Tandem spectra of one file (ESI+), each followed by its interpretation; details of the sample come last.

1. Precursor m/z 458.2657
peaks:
  123.0441: 34  # C7H7O2+
  165.0530: 16
  201.0607: 8
  205.1336: 28  # C12H17N2O+
  206.1176: 166  # C12H16NO2+
  207.1210: 16
  221.1301: 29
  222.1130: 112  # C12H16NO3+
  223.1177: 18
  223.1431: 16  # C12H19N2O2+
  236.1288: 14  # C13H18NO3+
  239.1432: 6
  276.2079: 28  # C16H26N3O+
  277.1912: 29  # C16H25N2O2+
  292.1991: 21
  293.1864: 20  # C16H25N2O3+
  294.2141: 14
  295.2200: 6
  310.2160: 11  # C21H28NO+
  323.0954: 10
  387.1875: 8
  439.1874: 18
  440.1863: 8
  440.2397: 6
  441.2429: 23
  442.2367: 12
  456.2485: 7
  458.2649: 999  # C25H36N3O5+ (precursor)
What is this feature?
C25H36N3O5+; most likely C25H35N3O5 as [M+H]+. No structure assigned. Likely class: Phenols. Estimated probability 0.95. Retention 2.4 min.

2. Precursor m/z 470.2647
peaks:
  107.0488: 34  # C7H7O+
  117.0312: 27
  119.0490: 26  # C8H7O+
  137.0591: 120  # C8H9O2+
  138.0623: 34
  145.0283: 178  # C9H5O2+
  146.0309: 38
  147.0442: 97  # C9H7O2+
  177.0558: 282
  178.0595: 44
  179.0715: 46
  195.1089: 25
  205.1320: 50  # C12H17N2O+
  206.1177: 492  # C12H16NO2+
  207.1242: 27
  228.0324: 28
  236.1263: 225
  250.1431: 90  # C14H20NO3+
  258.0968: 31
  276.2072: 51  # C16H26N3O+
  277.1926: 74  # C16H25N2O2+
  279.1686: 59  # C15H23N2O3+
  294.2156: 207  # C16H28N3O2+
  295.2185: 27
  324.2381: 61
  382.0218: 28
  455.2542: 84
  470.2636: 999  # C26H36N3O5+ (precursor)
Which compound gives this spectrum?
C26H36N3O5+; most likely C26H35N3O5 as [M+H]+. No structure assigned. Estimated probability 0.90. Retention 2.8 min.

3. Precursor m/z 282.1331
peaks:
  83.0783: 23
  86.0592: 372  # C4H8NO+
  87.0619: 59
  104.0716: 105  # C4H10NO2+
  105.0761: 19
  115.0665: 29
  119.0807: 34
  122.0370: 68
  135.0828: 26
  137.0199: 24
  137.0357: 23
  137.0595: 999  # C8H9O2+
  138.0632: 122
  143.0775: 20
  144.0785: 23
  149.1376: 22
  160.0666: 26
  164.0287: 22
  179.0708: 901  # C10H11O3+
  180.0725: 88
  194.1169: 32
  202.9990: 25
  219.1266: 50
  221.2202: 21
  229.1529: 25
  247.1271: 32
  274.1807: 24
  282.1355: 158  # C14H20NO5+ (precursor)
Annotation?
C14H20NO5+; most likely C14H19NO5 as [M+H]+. No structure assigned. Estimated probability 0.95. Retention 2.2 min.
Structure candidates for C14H19NO5 [M+H]+, most likely first: COc1cc(CCC(=O)NCCCC(=O)O)ccc1O: 0.48; something else: 0.52

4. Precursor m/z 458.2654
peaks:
  112.1092: 8
  123.0441: 27  # C7H7O2+
  137.0623: 7
  149.0614: 10
  165.0542: 15  # C9H9O3+
  205.1327: 50  # C12H17N2O+
  206.1179: 209  # C12H16NO2+
  207.1205: 36
  220.1343: 6
  221.1286: 25  # C12H17N2O2+
  222.1126: 102  # C12H16NO3+
  223.1165: 27
  223.1400: 8
  236.1243: 11  # C8H18N3O5+
  239.1411: 11
  276.2055: 42  # C16H26N3O+
  277.1892: 47  # C16H25N2O2+
  292.2023: 24  # C16H26N3O2+
  293.1802: 25
  294.2193: 18
  310.2126: 22  # C16H28N3O3+
  351.0814: 9
  387.1876: 9
  439.1896: 7
  441.2380: 44  # C25H33N2O5+ loss of NH3
  442.2466: 13
  456.2393: 8
  458.2655: 999  # C25H36N3O5+ (precursor)
Which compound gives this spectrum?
C25H36N3O5+; most likely C25H35N3O5 as [M+H]+. No structure assigned. Likely class: Phenols. Estimated probability 0.95. Retention 2.4 min.

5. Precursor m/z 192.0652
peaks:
  118.0643: 12
  128.0492: 79  # C9H6N+ loss of CH2O2 + H2O
  129.0505: 10
  132.0433: 25
  146.0598: 999  # C9H8NO+ loss of CH2O2
  147.0626: 81
  174.0546: 310  # C10H8NO2+ loss of H2O
  175.0579: 24
  192.0651: 158  # C10H10NO3+ (precursor)
What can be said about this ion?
Composition C10H10NO3+; not identified further. Likely class: Indoles and derivatives. Estimated probability 1.00. Retention 2.2 min.

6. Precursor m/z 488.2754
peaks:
  98.0951: 28
  112.1123: 23  # C7H14N+
  123.0422: 41  # C5H5N3O+•
  137.0601: 103  # C8H9O2+
  155.1174: 86  # C8H15N2O+
  179.0721: 44  # C13H9N+•
  198.1600: 58  # C10H20N3O+
  212.1731: 30
  219.0837: 27
  221.1298: 46  # C12H17N2O2+
  222.1118: 236  # C12H16NO3+
  223.0752: 42  # C15H11O2+
  235.1448: 39  # C13H19N2O2+
  236.1277: 258  # C13H18NO3+
  237.1268: 42  # C17H17O+
  251.0701: 44  # C16H11O3+
  265.0839: 56
  292.1948: 30  # C20H24N2+•
  293.1830: 37
  306.2192: 35
  307.1992: 73
  310.2174: 35  # C21H28NO+
  324.2197: 36  # C21H28N2O+•
  348.1574: 24
  464.2574: 45
  471.2464: 31  # C26H35N2O6+ loss of NH3
  472.2519: 28
  488.2766: 999  # C26H38N3O6+ (precursor)
Best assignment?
Composition C26H38N3O6+; not identified further. Likely class: Phenols. Estimated probability 0.92. Retention 2.5 min.

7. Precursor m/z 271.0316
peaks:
  92.0492: 126  # C6H6N+ (piece *c1ccc(N)cc1)
  93.0536: 11
  108.0441: 153  # C6H6NO+
  116.0265: 42
  120.0557: 11
  156.0110: 999  # C6H6NO2S+ (piece *S(=O)(=O)c1ccc(N)cc1)
  157.0141: 79
  158.0066: 25
  271.0312: 513  # C9H11N4O2S2+ (precursor)
Identity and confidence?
[M+H]+ of sulfamethizole (C9H10N4O2S2); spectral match. s1c(C)nnc1NS(=O)(=O)c1ccc(N)cc1. Class: Benzenoids / Benzene and substituted derivatives. Retention 2.2 min.

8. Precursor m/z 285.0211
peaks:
  92.0493: 105  # C6H6N+
  94.0635: 16
  108.0427: 191  # C4H4N4+•
  109.0480: 27
  109.1041: 12
  110.0577: 17
  120.0535: 15
  130.0164: 18  # C4H5ClN3+
  132.0156: 11
  141.1017: 12
  156.0110: 999  # C6H6NO2S+
  157.0134: 65
  157.0998: 12
  158.0051: 14
  161.0948: 17
  166.1213: 12
  167.0670: 19
  206.1158: 11
  213.1641: 16
  220.1089: 13
  234.0484: 14
  246.0644: 12
  251.1637: 77
  253.7549: 12
  267.0009: 12
  269.1684: 13
  280.0469: 14
  285.0193: 401  # C10H10ClN4O2S+ (precursor)
Best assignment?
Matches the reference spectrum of Sulfachloropyridazine. Formula C10H9ClN4O2S, ion [M+H]+, structure Nc1ccc(S(=O)(=O)Nc2ccc(Cl)nn2)cc1. Could also be Sulfaclozine (Nc1ccc(S(=O)(=O)Nc2cncc(Cl)n2)cc1). Belongs to Benzenoids / Benzene and substituted derivatives. Retention 2.5 min.

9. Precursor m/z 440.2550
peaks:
  107.0491: 45  # C7H7O+
  119.0478: 88
  144.0808: 156  # C10H10N+
  145.0838: 17
  147.0445: 344  # C9H7O2+
  148.0711: 18
  149.0586: 75
  167.0701: 21
  178.0877: 36
  205.1320: 61
  206.1169: 999  # C12H16NO2+
  207.1200: 62
  208.1263: 22
  218.1168: 72  # C13H16NO2+
  220.1331: 50  # C13H18NO2+
  223.1432: 80  # C12H19N2O2+
  249.1574: 21
  253.1012: 21
  276.2092: 62
  277.1898: 170  # C16H25N2O2+
  294.1805: 22
  294.2196: 264  # C21H28N+
  296.2265: 37
  299.0997: 42
  423.2274: 19
  425.2428: 166
  426.2384: 34
  440.2564: 774  # C25H34N3O4+ (precursor)
What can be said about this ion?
C25H34N3O4+; most likely C25H33N3O4 as [M+H]+. No structure assigned. Likely class: Cinnamic acids and derivatives. Estimated probability 0.95. Retention 2.7 min.
Structure candidates for C25H33N3O4 [M+H]+, most likely first: NCCCCN(CCCNC(=O)CCc1ccc(O)cc1)C(=O)C=Cc1ccc(O)cc1 (in silico): 0.13; O=C(C=Cc1ccc(O)cc1)NCCCCNCCCNC(=O)CCc1ccc(O)cc1 (in silico): 0.09; something else: 0.78

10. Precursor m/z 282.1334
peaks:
  86.0591: 512  # C4H8NO+
  86.0922: 35
  87.0442: 147  # C4H7O2+
  97.0998: 39
  98.0948: 36
  99.9828: 32
  104.0692: 220
  110.0719: 62
  122.0121: 36
  136.0759: 54  # C8H10NO+
  137.0589: 999  # C8H9O2+
  138.0618: 163
  145.0807: 55
  161.0146: 33
  162.0515: 40
  164.0450: 55
  175.1359: 45
  179.0700: 765  # C10H11O3+
  180.0734: 175
  181.0878: 33
  205.1219: 55  # C13H17O2+ loss of CH3NO3
  211.1369: 35
  246.0528: 39
  254.0355: 35
  263.0880: 33
  265.1450: 39
  271.0320: 36
  282.1317: 403  # C14H20NO5+ (precursor)
Which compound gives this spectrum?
C14H20NO5+; most likely C14H19NO5 as [M+H]+. No structure assigned. Estimated probability 0.95. Retention 2.2 min.
Structure candidates for C14H19NO5 [M+H]+, most likely first: COc1cc(CCC(=O)NCCCC(=O)O)ccc1O: 0.48; something else: 0.52

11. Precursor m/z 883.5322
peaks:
  205.1327: 32
  206.1176: 204  # C12H16NO2+
  207.1204: 30
  220.1334: 17
  223.1433: 13
  276.2076: 39
  277.1925: 34
  294.2182: 38
  425.2402: 51  # C20H33N4O6+
  426.2435: 17
  442.2699: 999  # C25H36N3O4+
  443.2732: 303
  444.2764: 41
Identity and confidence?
Composition C50H71N6O8+; not identified further. Estimated probability 0.91. Retention 2.6 min.

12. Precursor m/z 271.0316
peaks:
  92.0489: 129  # C6H6N+ (piece *c1ccc(N)cc1)
  108.0439: 136  # C6H6NO+
  116.0272: 35  # C3H6N3S+
  156.0112: 999  # C6H6NO2S+ (piece *S(=O)(=O)c1ccc(N)cc1)
  157.0135: 62
  158.0063: 24
  269.1726: 23
  271.0323: 445  # C9H11N4O2S2+ (precursor)
Annotation?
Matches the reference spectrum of sulfamethizole. Formula C9H10N4O2S2, ion [M+H]+, structure Cc1nnc(NS(=O)(=O)c2ccc(N)cc2)s1. Belongs to Benzene and substituted derivatives. Retention 2.2 min.

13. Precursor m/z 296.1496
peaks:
  94.0755: 24
  100.0748: 999  # C5H10NO+
  101.0592: 60  # C5H9O2+
  101.0784: 63
  118.0856: 174  # C5H12NO2+
  119.0819: 24
  120.0847: 28
  122.0348: 37
  123.0410: 23
  136.0440: 24
  137.0341: 28
  137.0594: 656  # C8H9O2+
  138.0637: 84
  142.0630: 15
  147.1189: 18
  165.1268: 19
  166.0821: 30
  179.0693: 169  # C10H11O3+
  180.0739: 24
  184.0038: 36
  188.1136: 16
  209.1166: 16
  218.1159: 18
  232.0995: 22
  278.1447: 22
  289.1619: 16
  292.1978: 17
  296.1491: 263  # C15H22NO5+ (precursor)
What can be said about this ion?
C15H22NO5+; most likely C15H21NO5 as [M+H]+. No structure assigned. Likely class: Phenols. Estimated probability 0.96. Retention 2.5 min.
Structure candidates for C15H21NO5 [M+H]+, most likely first: COc1cc(CCC(=O)NCCCCC(=O)O)ccc1O (in silico): 0.20; something else: 0.80

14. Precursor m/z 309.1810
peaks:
  113.1077: 55  # C6H13N2+
  114.0907: 419  # C6H12NO+
  115.0977: 44
  121.0743: 36
  130.0650: 40  # C9H8N+
  131.1178: 999  # C6H15N2O+
  132.1225: 42
  137.0600: 585  # C8H9O2+
  151.0834: 84
  162.0511: 36
  166.0970: 168
  179.0661: 36
  192.9998: 36
  206.1123: 44
  220.0832: 37
  249.1561: 46
  250.1412: 109
  251.1423: 38
  262.1069: 36
  267.1687: 167  # C14H23N2O3+ loss of C2H2O
  268.1364: 40
  274.1344: 45
  285.1024: 53
  291.0970: 54
  300.2025: 42
  307.1362: 47
  307.1628: 46
  309.1783: 934  # C16H25N2O4+ (precursor)
Identity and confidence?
C16H25N2O4+; most likely C16H24N2O4 as [M+H]+. No structure assigned. Likely class: Phenols. Estimated probability 0.99. Retention 2.3 min.
Structure candidates for C16H24N2O4 [M+H]+, most likely first: COc1cc(CCC(=O)NCCCCNC(C)=O)ccc1O (in silico): 0.24; something else: 0.76

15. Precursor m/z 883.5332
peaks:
  205.1325: 40  # C12H17N2O+
  206.1174: 205  # C12H16NO2+
  207.1222: 34
  220.1332: 20
  276.2079: 47  # C16H26N3O+
  277.1904: 33
  294.2173: 36
  371.1938: 10
  425.2426: 37
  442.2704: 999  # C25H36N3O4+
  443.2736: 252
  444.2768: 37
What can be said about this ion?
Composition C50H71N6O8+; not identified further. Estimated probability 0.91. Retention 2.6 min.

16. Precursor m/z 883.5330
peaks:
  205.1346: 32
  206.1176: 204  # C12H16NO2+
  207.1212: 29
  220.1315: 16
  223.1459: 15
  276.2072: 43  # C16H26N3O+
  277.1919: 27
  294.2189: 41
  425.2461: 35
  442.2704: 999  # C25H36N3O4+
  443.2733: 279
  444.2760: 34
What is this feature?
Composition C50H71N6O8+; not identified further. Estimated probability 0.91. Retention 2.6 min.

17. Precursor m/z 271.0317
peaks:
  92.0482: 109
  108.0445: 114  # C6H6NO+
  116.0278: 52  # C3H6N3S+
  133.0993: 12
  156.0110: 999  # C6H6NO2S+ (piece *S(=O)(=O)c1ccc(N)cc1)
  157.0145: 67
  177.9740: 14
  193.1210: 19
  233.1521: 21
  251.1638: 21
  269.1741: 92
  271.0311: 564  # C9H11N4O2S2+ (precursor)
Identity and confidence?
[M+H]+ of C9H10N4O2S2: sulfamethizole, Cc1nnc(NS(=O)(=O)c2ccc(N)cc2)s1. Likely class: Benzene and substituted derivatives. Estimated probability 0.93. Retention 2.2 min.
Structure candidates for C9H10N4O2S2 [M+H]+, most likely first: sulfamethizole, Cc1nnc(NS(=O)(=O)c2ccc(N)cc2)s1: 0.93; something else: 0.07

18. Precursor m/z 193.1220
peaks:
  79.0513: 13
  87.0398: 15
  91.0545: 23
  95.0484: 17
  105.0683: 68
  107.0833: 15
  115.0518: 12
  119.0851: 54  # C9H11+ loss of C3H6O2
  120.0790: 29
  125.0626: 23
  127.0779: 13
  128.0548: 27
  131.0854: 102  # C10H11+ loss of C2H6O2
  132.0740: 13
  133.1005: 999  # C10H13+ loss of C2H4O2
  134.1042: 70
  135.0430: 32
  137.0571: 23
  146.0609: 159
  147.1149: 84
  149.0961: 19
  151.1127: 14
  152.9451: 13
  157.1006: 22
  172.0428: 23
  174.0535: 15
  175.1125: 75  # C12H15O+ loss of H2O
  193.1221: 662  # C12H17O2+ (precursor)
Which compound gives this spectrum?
Composition C12H17O2+; not identified further. Estimated probability 1.00. Retention 2.3 min.
Structure candidates for C12H16O2 [M+H]+, most likely first: CC(=O)OC1CC2CC1C1CC=CC21: 0.21; C=C(C)C1C=CC2(C)OC(=O)CC2C1: 0.06; something else: 0.73

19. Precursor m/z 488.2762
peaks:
  123.0412: 30
  137.0610: 55
  138.0630: 25
  155.1248: 20
  162.0555: 23  # C9H8NO2+
  165.0543: 23  # C9H9O3+
  179.0710: 41  # C10H11O3+
  221.1303: 50
  222.1132: 171  # C12H16NO3+
  223.0768: 27
  223.1135: 23
  235.1432: 72  # C13H19N2O2+
  236.1259: 254
  237.1282: 46
  239.1345: 20
  249.1198: 18
  251.0689: 30
  265.0839: 68  # C15H11N3O2+•
  283.0514: 23
  292.2003: 20  # C16H26N3O2+
  301.0613: 51
  306.2141: 46
  307.1981: 37
  310.2134: 19  # C16H28N3O3+
  324.2308: 18  # C22H30NO+
  471.2444: 61
  472.2595: 25
  488.2758: 999  # C26H38N3O6+ (precursor)
Which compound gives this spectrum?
Composition C26H38N3O6+; not identified further. Likely class: Phenols. Estimated probability 1.00. Retention 2.5 min.

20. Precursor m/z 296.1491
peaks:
  100.0483: 20
  100.0748: 999  # C5H10NO+
  101.0591: 51  # C5H9O2+
  101.0772: 29
  102.0827: 18
  116.0346: 24
  117.0730: 24
  118.0857: 127  # C5H12NO2+
  121.0626: 17
  122.0351: 104  # C7H6O2+•
  137.0597: 930  # C8H9O2+
  138.0620: 25
  138.0850: 22
  144.0814: 17
  145.1107: 19
  150.0931: 19
  151.0802: 17
  162.0404: 22
  164.0456: 25
  167.0512: 20
  169.0940: 19
  179.0693: 184  # C10H11O3+
  180.0733: 23
  180.1315: 19
  198.0250: 18
  208.1036: 20
  251.1437: 25
  296.1486: 382  # C15H22NO5+ (precursor)
Annotation?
C15H22NO5+; most likely C15H21NO5 as [M+H]+. No structure assigned. Likely class: Phenols. Estimated probability 0.96. Retention 2.5 min.
Structure candidates for C15H21NO5 [M+H]+, most likely first: COc1cc(CCC(=O)NCCCCC(=O)O)ccc1O (in silico): 0.20; something else: 0.80

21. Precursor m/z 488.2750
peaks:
  123.0427: 25  # C5H5N3O+•
  137.0594: 88  # C8H9O2+
  155.1187: 30  # C8H15N2O+
  187.1118: 13  # C13H15O+
  198.1597: 19  # C10H20N3O+
  212.1738: 16
  219.0794: 17  # C16H11O+
  222.1132: 118  # C12H16NO3+
  223.1123: 21  # C16H15O+
  235.1434: 30  # C13H19N2O2+
  236.1271: 135  # C13H18NO3+
  237.1345: 24  # C10H21O6+
  240.1705: 35  # C12H22N3O2+
  247.0755: 20  # C17H11O2+
  251.0711: 31  # C16H11O3+
  265.0862: 31  # C17H13O3+
  292.1967: 26
  293.1876: 13
  306.2176: 36  # C17H28N3O2+
  307.2032: 19
  310.2156: 25  # C21H28NO+
  322.1460: 15
  324.2293: 23
  419.1948: 15
  464.2537: 24
  471.2477: 24  # C26H35N2O6+ loss of NH3
  476.2492: 18
  488.2765: 999  # C26H38N3O6+ (precursor)
Which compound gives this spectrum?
Composition C26H38N3O6+; not identified further. Likely class: Phenols. Estimated probability 0.92. Retention 2.5 min.

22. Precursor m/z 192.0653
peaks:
  118.0654: 12
  128.0485: 122  # C9H6N+ loss of CH2O2 + H2O
  132.0444: 54  # C8H6NO+ loss of C2H4O2
  133.1002: 13
  146.0599: 999  # C9H8NO+ loss of CH2O2
  147.0623: 98
  174.0546: 209  # C10H8NO2+ loss of H2O
  175.0587: 22
  192.0647: 155  # C10H10NO3+ (precursor)
What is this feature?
Composition C10H10NO3+; not identified further. Likely class: Indoles and derivatives. Estimated probability 1.00. Retention 2.1 min.

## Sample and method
Source: Homo sapiens
Acquired on: impact
Time: day 2
Material: feces
Method: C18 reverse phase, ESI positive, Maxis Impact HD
Clinical group: healthy
Extract: ethanol-water (9:1)
Data set: Malawi Legume Study
Tags: Stool, metabolomics
Repository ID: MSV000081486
